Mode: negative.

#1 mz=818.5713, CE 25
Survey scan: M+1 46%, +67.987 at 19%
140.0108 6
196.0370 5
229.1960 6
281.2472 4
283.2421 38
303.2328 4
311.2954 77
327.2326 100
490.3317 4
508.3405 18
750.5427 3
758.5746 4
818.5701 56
[M-H]- of PE 20:0_22:6, C47H82NO8P (rule-based lipid annotation). Eluted at 10.9 min.
Peak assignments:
  140.0108 C2H7NO4P-
  196.0370 C5H11NO5P-
  229.1960 C17H25-
  283.2421 C21H31-
  303.2328 C20H31O2-
  311.2954 C20H39O2-
  327.2326 C22H31O2-
  508.3405 C25H51NO7P-
  818.5701 C47H81NO8P- (precursor)

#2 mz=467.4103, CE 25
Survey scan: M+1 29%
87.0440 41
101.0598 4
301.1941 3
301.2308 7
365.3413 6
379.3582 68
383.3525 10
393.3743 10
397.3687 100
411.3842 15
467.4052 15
Ion formula C29H55O4-; adduct and structure open. Class: Fatty Acyls. Estimated probability 1.00. Eluted at 10.8 min.
Peak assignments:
  365.3413 C24H45O2- (C5H10O2 lost)
  379.3582 C25H47O2- (C4H8O2 lost)
  383.3525 C24H47O3- (C5H8O lost)
  393.3743 C26H49O2- (C3H6O2 lost)
  397.3687 C25H49O3- (C4H6O lost)
  411.3842 C26H51O3- (C3H4O lost)
  467.4052 C29H55O4- (precursor)

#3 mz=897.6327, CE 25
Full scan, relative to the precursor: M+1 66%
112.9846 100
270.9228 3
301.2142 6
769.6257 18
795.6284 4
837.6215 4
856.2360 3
Not annotated. Eluted at 11.0 min.

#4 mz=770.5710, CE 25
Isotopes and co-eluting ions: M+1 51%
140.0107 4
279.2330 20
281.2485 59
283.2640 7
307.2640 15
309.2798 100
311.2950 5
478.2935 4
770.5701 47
[M-H]- of PE 18:1_20:1, C43H82NO8P (rule-based lipid annotation). Eluted at 11.2 min.
Peak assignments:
  279.2330 C18H31O2-
  281.2485 C18H33O2-
  283.2640 C18H35O2-
  307.2640 C20H35O2-
  309.2798 C20H37O2-
  311.2950 C20H39O2-
  478.2935 C23H45NO7P-
  770.5701 C43H81NO8P- (precursor)

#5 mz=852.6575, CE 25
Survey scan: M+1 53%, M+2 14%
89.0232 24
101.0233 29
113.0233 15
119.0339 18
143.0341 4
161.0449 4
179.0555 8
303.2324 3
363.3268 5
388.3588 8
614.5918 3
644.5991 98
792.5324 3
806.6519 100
Ion formula C49H90NO10-; adduct and structure open. Class: Sphingolipids. Estimated probability 0.99. Eluted at 11.3 min.
Peak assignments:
  113.0233 C5H5O3-
  119.0339 C4H7O4-
  143.0341 C6H7O4-
  179.0555 C6H11O6-
  363.3268 C24H43O2-
  388.3588 C26H46NO-
  644.5991 C42H78NO3-
  806.6519 C48H88NO8- (CH2O2 lost)

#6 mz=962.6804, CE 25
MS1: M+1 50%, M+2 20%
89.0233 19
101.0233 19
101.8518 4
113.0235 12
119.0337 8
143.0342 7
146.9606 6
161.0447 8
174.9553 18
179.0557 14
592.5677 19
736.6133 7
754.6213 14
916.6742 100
Ion formula C51H96NO15-; adduct and structure open. Class: Sphingolipids. Estimated probability 0.97. Eluted at 10.8 min.
Peak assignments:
  113.0235 C5H5O3-
  143.0342 C6H7O4-
  161.0447 C6H9O5-
  179.0557 C6H11O6-
  592.5677 C38H74NO3-
  754.6213 C44H84NO8-
  916.6742 C50H94NO13- (CH2O2 lost)

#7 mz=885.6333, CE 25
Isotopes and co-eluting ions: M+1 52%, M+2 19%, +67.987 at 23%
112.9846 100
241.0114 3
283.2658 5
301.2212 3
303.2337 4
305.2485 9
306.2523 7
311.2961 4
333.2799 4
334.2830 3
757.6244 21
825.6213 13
No annotation. Eluted at 11.4 min.

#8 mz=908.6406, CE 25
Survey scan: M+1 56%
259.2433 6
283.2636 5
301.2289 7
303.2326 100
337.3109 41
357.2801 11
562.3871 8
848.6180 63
phosphatidylcholine; PC 20:4_22:1; C50H90NO8P; [M+HCOO]-. Double-bond positions are not determined. Eluted at 10.9 min.
Peak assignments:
  259.2433 C19H31-
  283.2636 C18H35O2-
  303.2326 C20H31O2-
  337.3109 C22H41O2-
  357.2801 C24H37O2-
  562.3871 C29H57NO7P-
  848.6180 C49H87NO8P- (C2H4O2 lost)

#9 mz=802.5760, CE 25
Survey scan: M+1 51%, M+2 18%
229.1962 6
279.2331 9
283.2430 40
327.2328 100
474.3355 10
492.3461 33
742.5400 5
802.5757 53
Ion formula C47H81NO7P-; adduct and structure open. Class: Glycerophospholipids. Estimated probability 0.99. Eluted at 11.4 min.
Peak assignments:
  229.1962 C17H25-
  279.2331 C18H31O2-
  283.2430 C21H31-
  327.2328 C22H31O2-
  474.3355 C25H49NO5P-
  492.3461 C25H51NO6P-
  802.5757 C47H81NO7P- (precursor)

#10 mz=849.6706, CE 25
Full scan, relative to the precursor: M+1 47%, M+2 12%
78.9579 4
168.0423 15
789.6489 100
Lipid SM 40:0;O3 (C45H93N2O7P, [M+HCOO]-); chains and positions are not fixed. Estimated probability 0.99. Eluted at 11.4 min.
Peak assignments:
  168.0423 C4H11NO4P-
  789.6489 C44H90N2O7P- (C2H4O2 lost)

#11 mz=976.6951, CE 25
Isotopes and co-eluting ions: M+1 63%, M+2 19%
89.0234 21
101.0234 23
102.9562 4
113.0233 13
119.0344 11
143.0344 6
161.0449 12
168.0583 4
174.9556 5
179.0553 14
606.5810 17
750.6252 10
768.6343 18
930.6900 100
Ion formula C52H98NO15-; adduct and structure open. Class: Sphingolipids. Estimated probability 0.97. Eluted at 11.4 min.
Peak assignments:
  89.0234 C3H5O3-
  101.0234 C4H5O3-
  113.0233 C5H5O3-
  119.0344 C4H7O4-
  143.0344 C6H7O4-
  161.0449 C6H9O5-
  179.0553 C6H11O6-
  606.5810 C39H76NO3-
  750.6252 C45H84NO7-
  768.6343 C45H86NO8-
  930.6900 C51H96NO13- (CH2O2 lost)

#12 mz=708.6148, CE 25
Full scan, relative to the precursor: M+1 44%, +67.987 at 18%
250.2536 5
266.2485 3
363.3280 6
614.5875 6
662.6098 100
Ion formula C43H82NO6-; adduct and structure open. Class: Sphingolipids. Estimated probability 0.99. Eluted at 11.5 min.
Peak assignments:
  250.2536 C17H32N-
  614.5875 C41H76NO2- (C2H6O4 lost)
  662.6098 C42H80NO4- (CH2O2 lost)

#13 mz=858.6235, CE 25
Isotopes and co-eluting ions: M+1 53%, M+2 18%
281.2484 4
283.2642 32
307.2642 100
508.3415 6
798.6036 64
phosphatidylcholine; PC 18:0_20:2; C46H88NO8P; [M+HCOO]-. Eluted at 11.0 min.
Peak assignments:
  283.2642 C18H35O2-
  307.2642 C20H35O2-
  508.3415 C25H51NO7P-

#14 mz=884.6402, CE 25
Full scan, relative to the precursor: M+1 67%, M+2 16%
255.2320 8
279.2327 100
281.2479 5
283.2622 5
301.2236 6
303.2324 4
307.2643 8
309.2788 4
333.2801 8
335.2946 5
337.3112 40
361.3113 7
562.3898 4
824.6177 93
[M+HCOO]- of PC 18:2_22:1, C48H90NO8P (rule-based lipid annotation). Eluted at 11.1 min.
Peak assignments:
  255.2320 C16H31O2-
  279.2327 C18H31O2-
  281.2479 C18H33O2-
  307.2643 C20H35O2-
  333.2801 C22H37O2-
  335.2946 C22H39O2-
  337.3112 C22H41O2-
  361.3113 C24H41O2-
  824.6177 C47H87NO8P- (C2H4O2 lost)

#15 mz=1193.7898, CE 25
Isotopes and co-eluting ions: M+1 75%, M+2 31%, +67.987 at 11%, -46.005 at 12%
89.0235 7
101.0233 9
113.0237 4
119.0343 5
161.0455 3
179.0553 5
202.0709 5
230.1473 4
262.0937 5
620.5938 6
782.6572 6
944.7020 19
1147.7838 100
Ion formula C61H113N2O20-; adduct and structure open. Class: Sphingolipids. Estimated probability 0.97. Eluted at 11.5 min.
Peak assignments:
  89.0235 C3H5O3-
  119.0343 C4H7O4-
  179.0553 C6H11O6-
  202.0709 C8H12NO5-
  262.0937 C10H16NO7-
  944.7020 C52H98NO13-
  1147.7838 C60H111N2O18- (CH2O2 lost)

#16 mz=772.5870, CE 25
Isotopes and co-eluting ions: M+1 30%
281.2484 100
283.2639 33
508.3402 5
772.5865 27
Ion C43H83NO8P-, likely [M-H]- of C43H84NO8P; structure open. Class: Glycerophospholipids. Estimated probability 0.99. Eluted at 10.8 min.
Ranked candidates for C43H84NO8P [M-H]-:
  PE-NMe2(18:1(11Z)/18:0), CCCCCCC=CCCCCCCCCCC(=O)OCC(COP(=O)(O)OCCN(C)C)OC(=O)CCCCCCCCCCCCCCCCC (7%)
  CCCCCCCCC=CCCCCCCCC(=O)OC(COC(=O)CCCCCCCCCCCCCCCCC)COP(=O)([O-])OC[N+](C)(C)C (4%)
  not listed (89%)
Peak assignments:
  281.2484 C18H33O2-
  283.2639 C18H35O2-
  508.3402 C25H51NO7P-
  772.5865 C43H83NO8P- (precursor)

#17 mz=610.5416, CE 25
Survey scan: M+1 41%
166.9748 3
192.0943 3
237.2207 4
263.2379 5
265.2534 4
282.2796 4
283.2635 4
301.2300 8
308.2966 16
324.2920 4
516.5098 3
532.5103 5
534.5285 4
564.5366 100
Ion formula C37H72NO5-; adduct and structure open. Class: Sphingolipids. Estimated probability 1.00. Eluted at 11.1 min.
Peak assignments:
  263.2379 C18H31O-
  282.2796 C18H36NO-
  308.2966 C20H38NO-
  532.5103 C35H66NO2- (C2H6O3 lost)
  564.5366 C36H70NO3- (CH2O2 lost)

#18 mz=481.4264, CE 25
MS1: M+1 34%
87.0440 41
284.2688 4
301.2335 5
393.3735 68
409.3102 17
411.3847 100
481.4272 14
Ion formula C30H57O4-; adduct and structure open. Class: Fatty Acyls. Estimated probability 1.00. Eluted at 11.4 min.
Peak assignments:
  393.3735 C26H49O2- (C4H8O2 lost)
  411.3847 C26H51O3- (C4H6O lost)
  481.4272 C30H57O4- (precursor)

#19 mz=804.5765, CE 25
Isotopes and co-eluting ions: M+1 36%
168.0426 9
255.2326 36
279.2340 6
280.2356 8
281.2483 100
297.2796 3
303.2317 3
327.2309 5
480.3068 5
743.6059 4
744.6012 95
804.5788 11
Lipid PC 34:1 (C42H82NO8P, [M+HCOO]-); chains and positions are not fixed. Estimated probability 0.94. Eluted at 11.0 min.
Peak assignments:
  168.0426 C4H11NO4P-
  255.2326 C16H31O2-
  281.2483 C18H33O2-
  327.2309 C15H36O5P-
  804.5788 C43H83NO10P- (precursor)

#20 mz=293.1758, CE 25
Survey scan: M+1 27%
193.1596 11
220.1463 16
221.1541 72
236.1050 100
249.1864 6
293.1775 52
No annotation. Eluted at 10.8 min.

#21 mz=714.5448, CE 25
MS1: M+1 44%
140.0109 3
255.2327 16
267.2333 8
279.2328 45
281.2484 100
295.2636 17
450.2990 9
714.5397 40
Ion C40H77NO7P-, likely [M-H]- of C40H78NO7P; structure open. Class: Glycerophospholipids. Estimated probability 0.99. Eluted at 11.2 min.
Peak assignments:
  255.2327 C16H31O2-
  267.2333 C17H31O2-
  279.2328 C18H31O2-
  281.2484 C18H33O2-
  295.2636 C19H35O2-
  450.2990 C22H45NO6P-
  714.5397 C40H77NO7P- (precursor)

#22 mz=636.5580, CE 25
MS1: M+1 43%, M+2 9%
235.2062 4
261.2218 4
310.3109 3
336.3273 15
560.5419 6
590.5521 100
Ion formula C39H74NO5-; adduct and structure open. Class: Fatty Acyls. Estimated probability 1.00. Eluted at 11.2 min.
Peak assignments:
  235.2062 C16H27O-
  336.3273 C22H42NO-
  560.5419 C37H70NO2- (C2H4O3 lost)
  590.5521 C38H72NO3- (CH2O2 lost)

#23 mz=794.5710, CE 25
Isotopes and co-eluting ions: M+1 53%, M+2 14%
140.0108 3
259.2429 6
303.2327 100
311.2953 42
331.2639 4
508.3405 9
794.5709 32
phosphatidylethanolamine; PE 20:0_20:4; C45H82NO8P; [M-H]-. Chain lengths come from the fragments; sn-positions and double-bond positions are open. Eluted at 11.2 min.
Peak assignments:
  259.2429 C19H31-
  303.2327 C20H31O2-
  311.2953 C20H39O2-
  331.2639 C22H35O2-
  508.3405 C25H51NO7P-
  794.5709 C45H81NO8P- (precursor)

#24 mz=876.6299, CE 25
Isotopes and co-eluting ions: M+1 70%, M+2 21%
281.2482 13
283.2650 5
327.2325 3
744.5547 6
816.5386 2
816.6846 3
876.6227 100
Unassigned. Eluted at 11.0 min.

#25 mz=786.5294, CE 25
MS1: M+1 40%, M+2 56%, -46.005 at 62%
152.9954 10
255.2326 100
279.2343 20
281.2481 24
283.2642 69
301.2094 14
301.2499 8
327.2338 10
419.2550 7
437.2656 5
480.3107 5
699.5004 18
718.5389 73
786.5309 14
PS 36:2, C42H78NO10P, [M-H]-; phosphatidylserine by its class-specific fragments. Eluted at 11.1 min.
Peak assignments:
  152.9954 C3H6O5P-
  255.2326 C16H31O2-
  281.2481 C18H33O2-
  283.2642 C18H35O2-
  786.5309 C42H77NO10P- (precursor)

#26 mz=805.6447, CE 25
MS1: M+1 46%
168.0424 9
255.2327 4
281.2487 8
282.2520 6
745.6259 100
sphingomyelin; SM 38:0;O2; C43H89N2O6P; [M+HCOO]-. Only the total of carbons and double bonds is known. Eluted at 11.2 min.
Peak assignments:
  168.0424 C4H11NO4P-
  281.2487 C18H33O2-

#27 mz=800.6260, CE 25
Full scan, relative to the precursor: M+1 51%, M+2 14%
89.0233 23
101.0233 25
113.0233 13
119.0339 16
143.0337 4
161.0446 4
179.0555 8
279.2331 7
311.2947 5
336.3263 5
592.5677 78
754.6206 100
Ion formula C45H86NO10-; adduct and structure open. Estimated probability 0.99. Eluted at 11.2 min.
Peak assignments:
  101.0233 C4H5O3-
  113.0233 C5H5O3-
  119.0339 C4H7O4-
  161.0446 C6H9O5-
  179.0555 C6H11O6-
  279.2331 C18H31O2-
  311.2947 C20H39O2-
  336.3263 C22H42NO-
  592.5677 C38H74NO3-
  754.6206 C44H84NO8- (CH2O2 lost)

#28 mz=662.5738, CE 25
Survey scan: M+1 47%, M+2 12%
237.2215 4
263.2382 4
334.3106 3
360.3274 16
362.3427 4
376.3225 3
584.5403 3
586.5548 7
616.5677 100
Ion formula C41H76NO5-; adduct and structure open. Class: Sphingolipids. Estimated probability 0.99. Eluted at 11.2 min.
Peak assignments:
  237.2215 C16H29O-
  360.3274 C24H42NO-
  586.5548 C39H72NO2- (C2H4O3 lost)
  616.5677 C40H74NO3- (CH2O2 lost)

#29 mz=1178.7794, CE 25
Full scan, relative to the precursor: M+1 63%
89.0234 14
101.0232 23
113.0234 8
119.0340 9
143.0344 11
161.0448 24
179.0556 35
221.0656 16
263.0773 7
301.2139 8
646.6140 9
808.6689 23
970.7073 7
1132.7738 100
Ion formula C61H112NO20-; adduct and structure open. Class: Sphingolipids. Estimated probability 0.98. Eluted at 11.6 min.
Peak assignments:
  89.0234 C3H5O3-
  113.0234 C5H5O3-
  119.0340 C4H7O4-
  143.0344 C6H7O4-
  161.0448 C6H9O5-
  179.0556 C6H11O6-
  221.0656 C8H13O7-
  263.0773 C10H15O8-
  808.6689 C48H90NO8-
  1132.7738 C60H110NO18- (CH2O2 lost)

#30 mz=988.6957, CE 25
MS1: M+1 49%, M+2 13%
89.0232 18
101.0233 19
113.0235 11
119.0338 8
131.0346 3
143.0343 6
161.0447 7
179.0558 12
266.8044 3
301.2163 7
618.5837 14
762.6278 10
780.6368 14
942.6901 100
Ion formula C53H98NO15-; adduct and structure open. Class: Sphingolipids. Estimated probability 0.93. Eluted at 10.8 min.
Peak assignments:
  113.0235 C5H5O3-
  143.0343 C6H7O4-
  161.0447 C6H9O5-
  179.0558 C6H11O6-
  301.2163 C20H29O2-
  618.5837 C40H76NO3-
  780.6368 C46H86NO8-
  942.6901 C52H96NO13- (CH2O2 lost)

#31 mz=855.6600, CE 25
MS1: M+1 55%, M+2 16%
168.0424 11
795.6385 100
Ion C48H92N2O8P-, likely [M+HCOO]- of C47H91N2O6P; structure open. Class: Sphingolipids. Estimated probability 0.99. Eluted at 11.0 min.
Peak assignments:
  168.0424 C4H11NO4P-
  795.6385 C46H88N2O6P- (C2H4O2 lost)

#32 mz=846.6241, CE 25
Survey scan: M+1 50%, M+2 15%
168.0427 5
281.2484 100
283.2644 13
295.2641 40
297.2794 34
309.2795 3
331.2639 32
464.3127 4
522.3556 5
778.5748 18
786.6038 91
[M+HCOO]- of PC 37:1, C45H88NO8P (rule-based lipid annotation). Eluted at 11.4 min.
Peak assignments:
  168.0427 C4H11NO4P-
  281.2484 C18H33O2-
  283.2644 C18H35O2-
  295.2641 C19H35O2-
  297.2794 C19H37O2-
  331.2639 C22H35O2-
  522.3556 C26H53NO7P-
  778.5748 C45H81NO7P- (CH8O3 lost)

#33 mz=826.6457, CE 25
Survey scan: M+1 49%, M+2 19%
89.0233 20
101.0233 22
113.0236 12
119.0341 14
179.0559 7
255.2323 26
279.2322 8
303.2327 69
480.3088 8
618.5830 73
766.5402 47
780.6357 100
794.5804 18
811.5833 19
Ion C47H88NO10-, likely [M+HCOO]- of C46H87NO8; structure open. Class: Sphingolipids. Estimated probability 0.92. Eluted at 11.2 min.
Peak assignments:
  113.0236 C5H5O3-
  119.0341 C4H7O4-
  179.0559 C6H11O6-
  255.2323 C16H31O2-
  279.2322 C18H31O2-
  303.2327 C20H31O2-
  618.5830 C40H76NO3-
  780.6357 C46H86NO8- (CH2O2 lost)

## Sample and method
Acquired on: Thermo Q Exactive Plus Orbitrap
Sample: run type: pooled QC; method: negative mode, reversed phase C18; material: Liver; chromatography: Reversed phase; ACQUITY UPLC CSH C18 (100 x 2.1mm,1.7um)
Title: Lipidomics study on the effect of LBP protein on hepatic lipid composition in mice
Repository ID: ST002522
